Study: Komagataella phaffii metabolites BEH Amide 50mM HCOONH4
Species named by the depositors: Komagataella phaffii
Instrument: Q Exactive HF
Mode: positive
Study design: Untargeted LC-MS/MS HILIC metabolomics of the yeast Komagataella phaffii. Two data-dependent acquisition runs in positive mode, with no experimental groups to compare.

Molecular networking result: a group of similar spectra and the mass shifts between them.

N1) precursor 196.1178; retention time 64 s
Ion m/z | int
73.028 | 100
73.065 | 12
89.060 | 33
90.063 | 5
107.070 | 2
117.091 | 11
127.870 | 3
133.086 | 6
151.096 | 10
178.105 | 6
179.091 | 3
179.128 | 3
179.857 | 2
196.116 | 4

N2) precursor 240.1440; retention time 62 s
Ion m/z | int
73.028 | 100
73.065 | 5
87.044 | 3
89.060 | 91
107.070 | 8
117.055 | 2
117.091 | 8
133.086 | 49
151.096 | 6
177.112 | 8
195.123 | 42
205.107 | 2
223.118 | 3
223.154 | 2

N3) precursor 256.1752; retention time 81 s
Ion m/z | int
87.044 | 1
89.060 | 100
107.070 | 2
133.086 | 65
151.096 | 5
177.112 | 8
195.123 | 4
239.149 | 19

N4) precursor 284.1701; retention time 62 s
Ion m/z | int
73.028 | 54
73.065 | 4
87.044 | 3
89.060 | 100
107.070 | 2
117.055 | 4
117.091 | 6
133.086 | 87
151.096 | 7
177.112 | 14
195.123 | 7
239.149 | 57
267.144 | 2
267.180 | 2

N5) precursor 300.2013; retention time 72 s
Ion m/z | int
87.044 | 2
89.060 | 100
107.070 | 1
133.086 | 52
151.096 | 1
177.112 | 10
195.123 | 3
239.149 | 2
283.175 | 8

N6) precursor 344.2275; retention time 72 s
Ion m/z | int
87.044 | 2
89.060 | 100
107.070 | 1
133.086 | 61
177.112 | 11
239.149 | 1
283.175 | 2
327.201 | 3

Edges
N6 vs N5: delta m/z 44.026, +C2H4O
N6 vs N3: delta m/z 88.052, +C4H8O2
N4 vs N3: delta m/z 27.995, +CO
N3 vs N1: delta m/z 60.057, +C3H8O
N4 vs N2: delta m/z 44.026, +C2H4O

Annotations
N6: Best structure, with high confidence: heptaethylene glycol, OCCOCCOCCOCCOCCOCCOCCO (C14H30O8, [M+NH4]+).
N5: Best structure, with high confidence: Hexaethylene glycol, OCCOCCOCCOCCOCCOCCO (C12H26O7, [M+NH4]+).
N3: Fragment formulas: 239.149 C10H23O6+, 133.086 C6H13O3+, 89.060 C4H9O2+. Best structure, with high confidence: pentaethylene glycol, OCCOCCOCCOCCOCCO (C10H22O6, [M+NH4]+). Estimated probability 0.91.
N4: Ion C11H26NO7+, likely [M+NH4]+ of C11H22O7; structure open.
N1: Composition C7H18NO5+; not identified further.
N2: Composition C9H22NO6+; not identified further. Class: Carboxylic acids and derivatives. Estimated probability 1.00.
